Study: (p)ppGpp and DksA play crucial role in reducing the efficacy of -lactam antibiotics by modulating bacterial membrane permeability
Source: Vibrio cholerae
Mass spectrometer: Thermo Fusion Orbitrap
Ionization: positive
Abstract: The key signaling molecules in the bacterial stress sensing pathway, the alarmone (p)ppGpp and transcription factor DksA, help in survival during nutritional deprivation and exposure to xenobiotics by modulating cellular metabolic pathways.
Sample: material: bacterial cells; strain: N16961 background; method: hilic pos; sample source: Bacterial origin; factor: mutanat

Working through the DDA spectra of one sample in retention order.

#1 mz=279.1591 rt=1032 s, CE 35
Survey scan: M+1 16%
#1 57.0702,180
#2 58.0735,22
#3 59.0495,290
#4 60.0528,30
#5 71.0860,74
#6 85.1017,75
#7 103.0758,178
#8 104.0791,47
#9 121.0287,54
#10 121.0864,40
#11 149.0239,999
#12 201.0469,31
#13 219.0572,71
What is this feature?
The ion is C16H23O4+. Class: Benzene and substituted derivatives. Confidence 1.00.
Ranked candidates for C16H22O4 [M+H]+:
- Dibutyl phthalate, CCCCOC(=O)c1ccccc1C(=O)OCCCC (0.28)
- Octyl hydrogen phthalate, CCCCCCCCOC(=O)c1ccccc1C(=O)O (0.08)
- Diisobutyl phthalate, CC(C)COC(=O)c1ccccc1C(=O)OCC(C)C (0.06)
- something else (0.58)
Assigned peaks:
- m/z 57.0702 C4H9+
- m/z 59.0495 C3H7O+
- m/z 71.0860 C5H11+
- m/z 85.1017 C6H13+
- m/z 103.0758 C5H11O2+
- m/z 121.0287 C7H5O2+
- m/z 121.0864 C5H13O3+
- m/z 149.0239 C8H5O3+

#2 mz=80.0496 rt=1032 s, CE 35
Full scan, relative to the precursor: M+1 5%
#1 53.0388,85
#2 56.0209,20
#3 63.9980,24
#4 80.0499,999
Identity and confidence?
The ion is C5H6N+. Confidence 1.00.
Assigned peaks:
- m/z 53.0388 C4H5+
- m/z 80.0499 C5H6N+ (precursor)

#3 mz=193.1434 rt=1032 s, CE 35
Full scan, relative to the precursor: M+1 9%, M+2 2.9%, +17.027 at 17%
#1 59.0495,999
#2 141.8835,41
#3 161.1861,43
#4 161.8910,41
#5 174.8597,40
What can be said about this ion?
The ion is C9H21O4+. Confidence 0.96.
Assigned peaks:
- m/z 59.0495 C3H7O+

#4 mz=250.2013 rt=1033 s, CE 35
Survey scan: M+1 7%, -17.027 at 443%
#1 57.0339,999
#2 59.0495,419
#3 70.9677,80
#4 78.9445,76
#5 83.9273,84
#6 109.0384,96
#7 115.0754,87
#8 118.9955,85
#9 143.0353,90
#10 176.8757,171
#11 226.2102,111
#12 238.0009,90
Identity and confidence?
The ion is C12H28NO4+. This ion alone may not settle the call. Confidence 0.97.
Assigned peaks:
- m/z 57.0339 C3H5O+
- m/z 59.0495 C3H7O+
- m/z 115.0754 C6H11O2+

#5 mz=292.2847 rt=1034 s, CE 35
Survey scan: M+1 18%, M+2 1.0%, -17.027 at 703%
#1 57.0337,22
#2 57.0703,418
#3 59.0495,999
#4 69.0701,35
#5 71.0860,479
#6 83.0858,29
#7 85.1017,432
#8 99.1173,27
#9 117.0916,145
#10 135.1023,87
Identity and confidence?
Ion C16H38NO3+, likely [M+NH4]+ of C16H34O3; structure open. Confidence 0.95.
Assigned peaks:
- m/z 57.0703 C4H9+
- m/z 59.0495 C3H7O+
- m/z 71.0860 C5H11+
- m/z 85.1017 C6H13+
- m/z 117.0916 C6H13O2+
- m/z 135.1023 C6H15O3+

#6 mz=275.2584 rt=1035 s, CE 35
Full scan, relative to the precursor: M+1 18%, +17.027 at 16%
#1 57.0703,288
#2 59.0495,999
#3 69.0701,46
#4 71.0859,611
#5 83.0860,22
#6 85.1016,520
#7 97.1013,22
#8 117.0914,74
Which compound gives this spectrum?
Ion C16H35O3+, likely [M+H]+ of C16H34O3; structure open. Confidence 0.99.
Ranked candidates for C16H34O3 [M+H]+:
- 1-(1-decoxypropan-2-yloxy)propan-2-ol, CCCCCCCCCCOCC(C)OCC(C)O (0.11)
- CC(C)CCCC(C)CCOCC(C)OCC(C)O (in silico) (0.08)
- something else (0.81)
Assigned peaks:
- m/z 57.0703 C4H9+
- m/z 59.0495 C3H7O+
- m/z 69.0701 C5H9+
- m/z 71.0859 C5H11+
- m/z 85.1016 C6H13+
- m/z 117.0914 C6H13O2+

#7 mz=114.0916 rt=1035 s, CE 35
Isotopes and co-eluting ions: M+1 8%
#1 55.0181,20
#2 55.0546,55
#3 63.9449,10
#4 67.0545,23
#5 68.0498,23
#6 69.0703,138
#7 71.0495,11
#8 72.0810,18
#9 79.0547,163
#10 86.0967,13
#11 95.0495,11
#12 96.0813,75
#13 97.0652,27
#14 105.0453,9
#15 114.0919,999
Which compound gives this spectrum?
The ion is C6H12NO+. Confidence 1.00.
Assigned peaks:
- m/z 55.0181 C3H3O+
- m/z 55.0546 C4H7+
- m/z 67.0545 C5H7+
- m/z 68.0498 C4H6N+
- m/z 69.0703 C5H9+
- m/z 71.0495 C4H7O+
- m/z 72.0810 C4H10N+
- m/z 79.0547 C6H7+
- m/z 86.0967 C5H12N+
- m/z 96.0813 C6H10N+
- m/z 97.0652 C6H9O+
- m/z 114.0919 C6H12NO+ (precursor)

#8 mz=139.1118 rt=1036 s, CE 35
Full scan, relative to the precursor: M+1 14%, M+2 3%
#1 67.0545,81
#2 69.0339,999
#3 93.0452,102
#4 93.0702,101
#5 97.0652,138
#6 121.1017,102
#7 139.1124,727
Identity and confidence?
The ion is C9H15O+. Confidence 0.99.
Assigned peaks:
- m/z 67.0545 C5H7+
- m/z 69.0339 C4H5O+
- m/z 93.0702 C7H9+
- m/z 97.0652 C6H9O+
- m/z 121.1017 C9H13+
- m/z 139.1124 C9H15O+ (precursor)

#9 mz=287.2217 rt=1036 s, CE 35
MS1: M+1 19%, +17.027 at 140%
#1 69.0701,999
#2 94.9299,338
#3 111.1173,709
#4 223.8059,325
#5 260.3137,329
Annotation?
Best structure, with high confidence: 2,2,4-Trimethyl-1,3-pentadienol diisobutyrate, CC(C)C(=O)OCC(C)(C)C(OC(=O)C(C)C)C(C)C (C16H30O4, [M+H]+). Class: Carboxylic acids and derivatives. Confidence 0.90.
Ranked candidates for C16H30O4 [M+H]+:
- 2,2,4-Trimethyl-1,3-pentadienol diisobutyrate, CC(C)C(=O)OCC(C)(C)C(OC(=O)C(C)C)C(C)C (0.90)
- something else (0.10)
Assigned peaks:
- m/z 69.0701 C5H9+
- m/z 111.1173 C8H15+

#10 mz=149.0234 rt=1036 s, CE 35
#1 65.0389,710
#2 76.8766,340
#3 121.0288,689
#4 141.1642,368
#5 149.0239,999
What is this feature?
The ion is C8H5O3+. Confidence 1.00.
Assigned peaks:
- m/z 65.0389 C5H5+
- m/z 121.0288 C7H5O2+
- m/z 149.0239 C8H5O3+ (precursor)

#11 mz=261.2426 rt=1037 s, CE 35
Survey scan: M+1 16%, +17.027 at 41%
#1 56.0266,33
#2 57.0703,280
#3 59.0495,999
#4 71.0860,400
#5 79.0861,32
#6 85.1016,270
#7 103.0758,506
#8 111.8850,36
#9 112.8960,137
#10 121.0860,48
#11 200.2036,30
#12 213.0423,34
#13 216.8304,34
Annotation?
Ion C15H33O3+, likely [M+H]+ of C15H32O3; structure open. Class: Organooxygen compounds. Confidence 0.97.
Ranked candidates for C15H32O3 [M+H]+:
- 1-[2-(2-methoxyethoxy)ethoxy]decane, CCCCCCCCCCOCCOCCOC (0.45)
- something else (0.55)
Assigned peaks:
- m/z 57.0703 C4H9+
- m/z 59.0495 C3H7O+
- m/z 71.0860 C5H11+
- m/z 85.1016 C6H13+
- m/z 103.0758 C5H11O2+
- m/z 121.0860 C5H13O3+

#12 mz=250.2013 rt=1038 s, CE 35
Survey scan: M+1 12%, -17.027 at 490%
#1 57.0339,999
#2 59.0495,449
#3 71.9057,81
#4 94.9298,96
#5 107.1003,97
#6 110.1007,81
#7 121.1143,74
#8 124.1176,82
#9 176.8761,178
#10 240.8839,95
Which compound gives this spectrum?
The ion is C12H28NO4+. This ion alone may not settle the call. Confidence 0.97.
Assigned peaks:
- m/z 57.0339 C3H5O+
- m/z 59.0495 C3H7O+

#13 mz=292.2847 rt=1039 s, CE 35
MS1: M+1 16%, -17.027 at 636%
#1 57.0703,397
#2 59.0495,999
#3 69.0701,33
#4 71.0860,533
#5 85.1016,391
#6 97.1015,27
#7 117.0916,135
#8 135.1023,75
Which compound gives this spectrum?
Ion C16H38NO3+, likely [M+NH4]+ of C16H34O3; structure open. Confidence 0.95.
Assigned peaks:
- m/z 57.0703 C4H9+
- m/z 59.0495 C3H7O+
- m/z 71.0860 C5H11+
- m/z 85.1016 C6H13+
- m/z 117.0916 C6H13O2+
- m/z 135.1023 C6H15O3+

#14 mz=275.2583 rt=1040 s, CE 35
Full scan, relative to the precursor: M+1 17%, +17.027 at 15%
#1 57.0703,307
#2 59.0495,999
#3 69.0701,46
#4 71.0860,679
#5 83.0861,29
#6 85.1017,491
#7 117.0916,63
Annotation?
Ion C16H35O3+, likely [M+H]+ of C16H34O3; structure open. Confidence 0.99.
Ranked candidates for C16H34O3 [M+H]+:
- 1-(1-decoxypropan-2-yloxy)propan-2-ol, CCCCCCCCCCOCC(C)OCC(C)O (0.11)
- CC(C)CCCC(C)CCOCC(C)OCC(C)O (in silico) (0.08)
- something else (0.81)
Assigned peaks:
- m/z 57.0703 C4H9+
- m/z 59.0495 C3H7O+
- m/z 69.0701 C5H9+
- m/z 71.0860 C5H11+
- m/z 85.1017 C6H13+
- m/z 117.0916 C6H13O2+

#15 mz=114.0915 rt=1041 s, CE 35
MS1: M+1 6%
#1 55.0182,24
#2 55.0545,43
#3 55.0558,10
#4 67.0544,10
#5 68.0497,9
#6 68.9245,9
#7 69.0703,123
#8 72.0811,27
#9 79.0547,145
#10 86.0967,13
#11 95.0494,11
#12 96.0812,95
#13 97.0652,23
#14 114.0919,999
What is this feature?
The ion is C6H12NO+. Confidence 1.00.
Assigned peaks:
- m/z 55.0182 C3H3O+
- m/z 55.0545 C4H7+
- m/z 67.0544 C5H7+
- m/z 68.0497 C4H6N+
- m/z 69.0703 C5H9+
- m/z 72.0811 C4H10N+
- m/z 79.0547 C6H7+
- m/z 86.0967 C5H12N+
- m/z 96.0812 C6H10N+
- m/z 97.0652 C6H9O+
- m/z 114.0919 C6H12NO+ (precursor)

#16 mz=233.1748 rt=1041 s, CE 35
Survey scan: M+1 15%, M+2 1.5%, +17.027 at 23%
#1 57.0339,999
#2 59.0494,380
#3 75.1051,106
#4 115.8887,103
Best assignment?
The ion is C12H25O4+. Confidence 0.93.
Ranked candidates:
- CC=COC(C)COCC(C)OCC(C)O as [M+H]+ (in silico) (0.07)
- Tetrapropylene glycol, CC(O)COC(C)COC(C)COC(C)CO as [M+H-H2O]+ (0.05)
- CC=COCC(C)OCC(C)OCC(C)O as [M+H]+ (0.05)
- 3-[3-(3-prop-2-enoxypropoxy)propoxy]propan-1-ol, C=CCOCCCOCCCOCCCO as [M+H]+ (0.05)
- something else (0.78)
Assigned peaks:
- m/z 57.0339 C3H5O+
- m/z 59.0494 C3H7O+

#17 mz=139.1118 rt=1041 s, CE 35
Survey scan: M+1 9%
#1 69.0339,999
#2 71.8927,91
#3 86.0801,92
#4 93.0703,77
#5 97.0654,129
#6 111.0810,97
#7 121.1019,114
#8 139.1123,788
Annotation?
Tentative: Isophorone (C9H14O, [M+H]+), CC1(C)CC(=O)C=C(C)C1, or a close isomer.
Assigned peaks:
- m/z 69.0339 C4H5O+
- m/z 93.0703 C7H9+
- m/z 97.0654 C6H9O+
- m/z 111.0810 C7H11O+
- m/z 121.1019 C9H13+
- m/z 139.1123 C9H15O+ (precursor)

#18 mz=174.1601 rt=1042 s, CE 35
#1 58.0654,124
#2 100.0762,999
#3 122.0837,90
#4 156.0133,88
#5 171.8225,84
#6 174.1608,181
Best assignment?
Ion C8H20N3O+, likely [M+H]+ of C8H19N3O; structure open. Class: Carboxylic acids and derivatives. Confidence 0.90.
Ranked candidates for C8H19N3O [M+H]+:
- N-[3-(3-aminopropylamino)propyl]acetamide, CC(=O)NCCCNCCCN (0.44)
- 4-(3-aminopropylamino)-N-methylbutanamide, CNC(=O)CCCNCCCN (0.05)
- N-[1-(3-aminopropylamino)propan-2-yl]acetamide, CC(=O)NC(C)CNCCCN (0.04)
- something else (0.47)
Assigned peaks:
- m/z 58.0654 C3H8N+
- m/z 100.0762 C5H10NO+
- m/z 174.1608 C8H20N3O+ (precursor)
